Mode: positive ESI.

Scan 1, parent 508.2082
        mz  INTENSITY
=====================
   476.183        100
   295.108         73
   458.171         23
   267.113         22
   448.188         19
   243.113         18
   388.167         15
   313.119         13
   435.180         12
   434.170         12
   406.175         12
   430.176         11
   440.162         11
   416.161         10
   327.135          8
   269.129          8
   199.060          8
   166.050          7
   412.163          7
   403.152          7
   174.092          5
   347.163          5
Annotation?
Ion C27H30N3O7+, likely [M+H]+ of C27H29N3O7; structure open. tR 8.0 min.
Peak assignments: 166.050 C8H8NO3+; 174.092 C11H12NO+; 199.060 C9H11O5+; 243.113 C14H15N2O2+; 267.113 C16H15N2O2+; 269.129 C16H17N2O2+; 295.108 C17H15N2O3+; 313.119 C17H17N2O4+; 327.135 C18H19N2O4+; 388.167 C23H22N3O3+; 403.152 C20H23N2O7+; 406.175 C23H24N3O4+; 416.161 C24H22N3O4+ (C3H8O3 lost); 430.176 C25H24N3O4+ (C2H6O3 lost); 434.170 C24H24N3O5+ (C3H6O2 lost); 435.180 C26H27O6+ (CH3N3O lost); 440.162 C26H22N3O4+ (CH8O3 lost); 448.188 C25H26N3O5+ (C2H4O2 lost); 458.171 C26H24N3O5+ (CH6O2 lost); 476.183 C26H26N3O6+ (CH4O lost)

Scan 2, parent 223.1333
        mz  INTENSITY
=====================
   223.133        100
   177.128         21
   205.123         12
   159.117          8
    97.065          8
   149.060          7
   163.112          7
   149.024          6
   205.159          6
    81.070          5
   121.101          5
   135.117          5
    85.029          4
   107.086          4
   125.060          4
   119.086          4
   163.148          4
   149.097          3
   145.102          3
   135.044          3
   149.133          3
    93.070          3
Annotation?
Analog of Terrecyclic Acid (C=C1C(=O)CC2C3CCC(C(=O)O)C12CC3(C)C); mass difference -26.0157, -C2H2. That gives C13H18O3 ([M+H]+). The scaffold is a hypothesis. tR 8.1 min.
Peak assignments: 81.070 C6H9+; 93.070 C7H9+; 97.065 C6H9O+; 107.086 C8H11+; 119.086 C9H11+; 121.101 C9H13+; 125.060 C7H9O2+ (C6H10O lost); 135.117 C10H15+ (C3H4O3 lost); 145.102 C11H13+ (C2H6O3 lost); 149.060 C9H9O2+ (C4H10O lost); 149.097 C10H13O+ (C3H6O2 lost); 149.133 C11H17+ (C2H2O3 lost); 159.117 C12H15+ (CH2O2 + H2O lost); 163.112 C11H15O+ (C2H4O2 lost); 177.128 C12H17O+ (CH2O2 lost); 205.123 C13H17O2+ (H2O lost); 223.133 C13H19O3+ (precursor)

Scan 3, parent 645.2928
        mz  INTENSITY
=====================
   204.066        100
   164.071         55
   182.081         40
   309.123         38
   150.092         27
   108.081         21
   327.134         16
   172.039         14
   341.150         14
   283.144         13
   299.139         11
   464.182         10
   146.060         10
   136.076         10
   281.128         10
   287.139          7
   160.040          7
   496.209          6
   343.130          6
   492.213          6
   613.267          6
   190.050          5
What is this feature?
Ion C35H41N4O8+, likely [M+H]+ of C35H40N4O8; structure open. Likely class: Tetrapyrroles and derivatives. tR 8.0 min.
Peak assignments: 108.081 C7H10N+; 136.076 C8H10NO+; 146.060 C9H8NO+; 150.092 C9H12NO+; 160.040 C9H6NO2+; 164.071 C9H10NO2+; 172.039 C10H6NO2+; 182.081 C9H12NO3+; 190.050 C10H8NO3+; 204.066 C11H10NO3+; 281.128 C17H17N2O2+; 283.144 C17H19N2O2+; 287.139 C16H19N2O3+; 299.139 C17H19N2O3+; 309.123 C18H17N2O3+; 327.134 C18H19N2O4+; 341.150 C19H21N2O4+; 343.130 C18H19N2O5+; 464.182 C25H26N3O6+; 492.213 C27H30N3O6+; 496.209 C26H30N3O7+; 613.267 C34H37N4O7+ (CH4O lost)
Structure candidates for C35H40N4O8 [M+H]+, most likely first: CCc1c(Cc2[nH]c3c(c2C)C(=O)C(C(=O)OC)C3c2[nH]c(CC3NC(=O)C(C4CO4)=C3C)c(C)c2CCC(=O)O)[nH]c(C=O)c1C (in silico) 0.13; C=CC1=C(C)C(Cc2[nH]c(C3c4[nH]c(Cc5[nH]c(C=O)c(C)c5CCO)c(C)c4C(=O)C3C(=O)OC)c(CCC(=O)O)c2C)NC1=O 0.09; none of these 0.78

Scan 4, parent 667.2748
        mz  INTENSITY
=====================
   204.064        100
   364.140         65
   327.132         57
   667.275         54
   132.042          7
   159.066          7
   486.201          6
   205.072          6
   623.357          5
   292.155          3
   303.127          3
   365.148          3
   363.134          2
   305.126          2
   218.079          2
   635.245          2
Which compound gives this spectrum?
Ion C35H40N4NaO8+, likely [M+Na]+ of C35H40N4O8; structure open. This ion alone may not settle the call. tR 8.0 min.
Peak assignments: 132.042 C6H7NNaO+; 159.066 C7H11O4+; 204.064 C9H11NNaO3+; 205.072 C9H9N4O2+; 327.132 C16H20N2NaO4+; 364.140 C18H22NO7+; 486.201 C26H29N3NaO5+; 667.275 C35H40N4NaO8+ (precursor)

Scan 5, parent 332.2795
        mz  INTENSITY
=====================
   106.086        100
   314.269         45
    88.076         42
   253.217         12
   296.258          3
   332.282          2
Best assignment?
Ion C18H38NO4+, likely [M+H]+ of C18H37NO4; structure open. tR 8.0 min.
Peak assignments: 88.076 C4H10NO+; 106.086 C4H12NO2+; 253.217 C16H29O2+ (C2H9NO2 lost); 314.269 C18H36NO3+ (H2O lost); 332.282 C18H38NO4+ (precursor)
Structure candidates for C18H37NO4 [M+H]+, most likely first: O=C(CCCCCCCCCCCCCO)N(CCO)CCO (in silico) 0.07; CCCCCCC(O)CCCCCCC(=O)N(CCO)CCO (in silico) 0.03; none of these 0.90

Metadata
Sample origin: Pseudo-nitzschia galaxiae
Mass spectrometer: Q-Exactive
Sample: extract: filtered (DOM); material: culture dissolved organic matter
Study: Pseudonitzschia Metabolomes
